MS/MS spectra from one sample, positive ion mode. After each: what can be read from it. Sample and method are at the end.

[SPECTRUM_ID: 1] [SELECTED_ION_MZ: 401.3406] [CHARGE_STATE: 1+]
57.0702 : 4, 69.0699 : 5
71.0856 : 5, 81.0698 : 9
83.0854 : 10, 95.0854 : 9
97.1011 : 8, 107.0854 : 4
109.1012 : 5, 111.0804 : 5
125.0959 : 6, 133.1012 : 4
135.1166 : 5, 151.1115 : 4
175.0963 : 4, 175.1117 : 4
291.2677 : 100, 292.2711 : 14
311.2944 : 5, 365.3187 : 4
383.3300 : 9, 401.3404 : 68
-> The ion is C27H45O2+. Class: Steroids and steroid derivatives. (p = 1.00). Eluted at 8.9 min.
Annotated peaks: m/z 401.3404 C27H45O2+ precursor | m/z 383.3300 C27H43O+ (loss of H2O) | m/z 365.3187 C27H41+ (loss of 2 H2O) | m/z 311.2944 C20H39O2+ (loss of C7H6) | m/z 291.2677 C20H35O+ | m/z 151.1115 C10H15O+ | m/z 135.1166 C10H15+ | m/z 133.1012 C10H13+ | m/z 111.0804 C7H11O+ | m/z 109.1012 C8H13+ | m/z 97.1011 C7H13+ | m/z 95.0854 C7H11+ | m/z 83.0854 C6H11+ | m/z 81.0698 C6H9+ | m/z 71.0856 C5H11+ | m/z 69.0699 C5H9+ | m/z 57.0702 C4H9+

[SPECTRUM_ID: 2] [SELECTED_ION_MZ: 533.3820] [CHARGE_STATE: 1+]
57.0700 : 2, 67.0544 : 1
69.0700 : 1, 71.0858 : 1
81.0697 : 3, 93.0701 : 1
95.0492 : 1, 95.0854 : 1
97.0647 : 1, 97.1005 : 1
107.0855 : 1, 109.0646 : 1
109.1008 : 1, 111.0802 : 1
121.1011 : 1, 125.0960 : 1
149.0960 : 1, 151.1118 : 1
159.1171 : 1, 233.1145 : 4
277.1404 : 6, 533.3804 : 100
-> C30H54NaO6+; most likely C30H54O6 as [M+Na]+. No structure assigned. (p = 0.94). Eluted at 9.0 min.
Annotated peaks: m/z 533.3804 C30H54NaO6+ precursor | m/z 277.1404 C14H22NaO4+ | m/z 233.1145 C12H18NaO3+ | m/z 159.1171 C12H15+ | m/z 151.1118 C10H15O+ | m/z 149.0960 C10H13O+ | m/z 111.0802 C7H11O+ | m/z 109.1008 C8H13+ | m/z 109.0646 C7H9O+ | m/z 107.0855 C8H11+ | m/z 97.1005 C7H13+ | m/z 97.0647 C6H9O+ | m/z 95.0854 C7H11+ | m/z 95.0492 C6H7O+ | m/z 93.0701 C7H9+ | m/z 81.0697 C6H9+ | m/z 71.0858 C5H11+ | m/z 69.0700 C5H9+ | m/z 67.0544 C5H7+ | m/z 57.0700 C4H9+

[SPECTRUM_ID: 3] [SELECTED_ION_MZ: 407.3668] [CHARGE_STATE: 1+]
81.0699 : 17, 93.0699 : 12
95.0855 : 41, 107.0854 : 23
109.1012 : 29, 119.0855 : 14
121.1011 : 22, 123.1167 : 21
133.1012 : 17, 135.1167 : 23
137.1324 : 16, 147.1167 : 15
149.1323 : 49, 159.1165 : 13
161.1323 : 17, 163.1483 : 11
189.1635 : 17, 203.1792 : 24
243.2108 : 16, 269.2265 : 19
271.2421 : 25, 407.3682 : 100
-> The ion is C30H47+. (p = 0.97). Eluted at 9.1 min.
Annotated peaks: m/z 407.3682 C30H47+ precursor | m/z 271.2421 C20H31+ | m/z 269.2265 C20H29+ | m/z 243.2108 C18H27+ | m/z 203.1792 C15H23+ | m/z 189.1635 C14H21+ | m/z 163.1483 C12H19+ | m/z 161.1323 C12H17+ | m/z 159.1165 C12H15+ | m/z 149.1323 C11H17+ | m/z 147.1167 C11H15+ | m/z 137.1324 C10H17+ | m/z 135.1167 C10H15+ | m/z 133.1012 C10H13+ | m/z 123.1167 C9H15+ | m/z 119.0855 C9H11+ | m/z 109.1012 C8H13+ | m/z 107.0854 C8H11+ | m/z 95.0855 C7H11+ | m/z 93.0699 C7H9+ | m/z 81.0699 C6H9+

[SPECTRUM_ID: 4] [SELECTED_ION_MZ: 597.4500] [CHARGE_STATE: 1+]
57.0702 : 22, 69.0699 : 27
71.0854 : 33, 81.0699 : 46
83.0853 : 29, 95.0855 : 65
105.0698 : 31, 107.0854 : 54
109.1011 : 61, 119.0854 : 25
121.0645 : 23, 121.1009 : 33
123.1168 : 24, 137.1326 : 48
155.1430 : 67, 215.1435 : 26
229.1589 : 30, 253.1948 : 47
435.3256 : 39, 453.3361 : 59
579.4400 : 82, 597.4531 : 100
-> Ion formula probably C38H61O5+. Another ion of the same compound would help confirm this. (p = 0.85). Eluted at 9.1 min.
Annotated peaks: m/z 597.4531 C38H61O5+ precursor | m/z 579.4400 C38H59O4+ (loss of H2O) | m/z 453.3361 C30H45O3+ | m/z 435.3256 C30H43O2+ | m/z 253.1948 C19H25+ | m/z 229.1589 C16H21O+ | m/z 215.1435 C15H19O+ | m/z 155.1430 C10H19O+ | m/z 137.1326 C10H17+ | m/z 123.1168 C9H15+ | m/z 121.0645 C8H9O+ | m/z 119.0854 C9H11+ | m/z 109.1011 C8H13+ | m/z 107.0854 C8H11+ | m/z 105.0698 C8H9+ | m/z 95.0855 C7H11+ | m/z 83.0853 C6H11+ | m/z 81.0699 C6H9+ | m/z 71.0854 C5H11+ | m/z 69.0699 C5H9+ | m/z 57.0702 C4H9+

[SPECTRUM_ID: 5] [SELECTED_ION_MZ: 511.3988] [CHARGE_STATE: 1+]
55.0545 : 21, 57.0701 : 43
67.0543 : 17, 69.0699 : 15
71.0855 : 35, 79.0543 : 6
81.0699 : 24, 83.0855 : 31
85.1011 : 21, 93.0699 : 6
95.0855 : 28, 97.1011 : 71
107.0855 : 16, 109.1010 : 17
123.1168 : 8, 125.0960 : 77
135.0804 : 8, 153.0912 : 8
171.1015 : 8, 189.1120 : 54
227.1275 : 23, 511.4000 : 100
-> Ion formula probably C30H55O6+. Class: Glycerolipids. (p = 0.81). Eluted at 9.1 min.
Annotated peaks: m/z 511.4000 C30H55O6+ precursor | m/z 227.1275 C12H19O4+ | m/z 189.1120 C9H17O4+ | m/z 171.1015 C9H15O3+ | m/z 153.0912 C9H13O2+ | m/z 135.0804 C9H11O+ | m/z 123.1168 C9H15+ | m/z 109.1010 C8H13+ | m/z 107.0855 C8H11+ | m/z 97.1011 C7H13+ | m/z 95.0855 C7H11+ | m/z 93.0699 C7H9+ | m/z 85.1011 C6H13+ | m/z 83.0855 C6H11+ | m/z 81.0699 C6H9+ | m/z 79.0543 C6H7+ | m/z 71.0855 C5H11+ | m/z 69.0699 C5H9+ | m/z 67.0543 C5H7+ | m/z 57.0701 C4H9+ | m/z 55.0545 C4H7+

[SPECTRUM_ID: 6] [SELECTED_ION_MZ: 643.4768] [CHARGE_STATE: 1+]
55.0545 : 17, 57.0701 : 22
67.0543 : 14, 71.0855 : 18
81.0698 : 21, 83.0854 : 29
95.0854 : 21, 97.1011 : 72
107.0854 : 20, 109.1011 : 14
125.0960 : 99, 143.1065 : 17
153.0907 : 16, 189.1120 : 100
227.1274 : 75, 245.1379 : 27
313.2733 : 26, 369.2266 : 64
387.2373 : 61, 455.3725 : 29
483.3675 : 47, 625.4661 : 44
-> C36H67O9+; most likely C36H66O9 as [M+H]+. No structure assigned. (p = 0.99). Eluted at 9.1 min.
Annotated peaks: m/z 625.4661 C36H65O8+ (loss of H2O) | m/z 483.3675 C28H51O6+ | m/z 455.3725 C27H51O5+ | m/z 387.2373 C20H35O7+ | m/z 369.2266 C20H33O6+ | m/z 313.2733 C19H37O3+ | m/z 245.1379 C12H21O5+ | m/z 227.1274 C12H19O4+ | m/z 189.1120 C9H17O4+ | m/z 153.0907 C9H13O2+ | m/z 143.1065 C8H15O2+ | m/z 109.1011 C8H13+ | m/z 107.0854 C8H11+ | m/z 97.1011 C7H13+ | m/z 95.0854 C7H11+ | m/z 83.0854 C6H11+ | m/z 81.0698 C6H9+ | m/z 71.0855 C5H11+ | m/z 67.0543 C5H7+ | m/z 57.0701 C4H9+ | m/z 55.0545 C4H7+

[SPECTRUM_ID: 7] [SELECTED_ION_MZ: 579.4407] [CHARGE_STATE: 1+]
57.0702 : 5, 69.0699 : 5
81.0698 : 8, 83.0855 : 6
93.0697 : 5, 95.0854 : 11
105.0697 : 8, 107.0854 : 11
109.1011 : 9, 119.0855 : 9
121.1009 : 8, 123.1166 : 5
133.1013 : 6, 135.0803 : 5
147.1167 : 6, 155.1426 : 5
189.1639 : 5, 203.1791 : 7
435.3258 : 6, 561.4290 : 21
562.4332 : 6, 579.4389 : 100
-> The ion is C38H59O4+. (p = 0.98) May be an in-source fragment of scan 4. Eluted at 9.1 min.
Annotated peaks: m/z 579.4389 C38H59O4+ precursor | m/z 561.4290 C38H57O3+ (loss of H2O) | m/z 435.3258 C30H43O2+ | m/z 203.1791 C15H23+ | m/z 189.1639 C14H21+ | m/z 155.1426 C10H19O+ | m/z 147.1167 C11H15+ | m/z 135.0803 C9H11O+ | m/z 133.1013 C10H13+ | m/z 123.1166 C9H15+ | m/z 119.0855 C9H11+ | m/z 109.1011 C8H13+ | m/z 107.0854 C8H11+ | m/z 105.0697 C8H9+ | m/z 95.0854 C7H11+ | m/z 93.0697 C7H9+ | m/z 83.0855 C6H11+ | m/z 81.0698 C6H9+ | m/z 69.0699 C5H9+ | m/z 57.0702 C4H9+

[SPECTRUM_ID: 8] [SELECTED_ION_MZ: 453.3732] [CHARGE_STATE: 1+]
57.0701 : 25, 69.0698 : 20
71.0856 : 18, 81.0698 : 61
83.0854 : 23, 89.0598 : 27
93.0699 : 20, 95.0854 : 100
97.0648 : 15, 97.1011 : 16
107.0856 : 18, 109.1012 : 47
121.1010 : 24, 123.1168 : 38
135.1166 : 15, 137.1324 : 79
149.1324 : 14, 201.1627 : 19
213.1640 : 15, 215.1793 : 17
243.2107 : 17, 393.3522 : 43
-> The ion is C31H49O2+. (p = 1.00). Eluted at 9.2 min.
Annotated peaks: m/z 393.3522 C29H45+ (loss of C2H4O2) | m/z 243.2107 C18H27+ | m/z 215.1793 C16H23+ | m/z 213.1640 C16H21+ | m/z 201.1627 C15H21+ | m/z 149.1324 C11H17+ | m/z 137.1324 C10H17+ | m/z 135.1166 C10H15+ | m/z 123.1168 C9H15+ | m/z 109.1012 C8H13+ | m/z 107.0856 C8H11+ | m/z 97.1011 C7H13+ | m/z 97.0648 C6H9O+ | m/z 95.0854 C7H11+ | m/z 93.0699 C7H9+ | m/z 83.0854 C6H11+ | m/z 81.0698 C6H9+ | m/z 71.0856 C5H11+ | m/z 69.0698 C5H9+ | m/z 57.0701 C4H9+

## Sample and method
Source given for the study: built environment
Instrument: Q Exactive
Study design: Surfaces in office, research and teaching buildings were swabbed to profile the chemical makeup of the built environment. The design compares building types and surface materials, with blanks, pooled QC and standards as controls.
Method: C18 positive ESI Q Exactive Plus
Extract: 50% ethanol
Study: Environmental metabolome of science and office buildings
Keywords: built environment
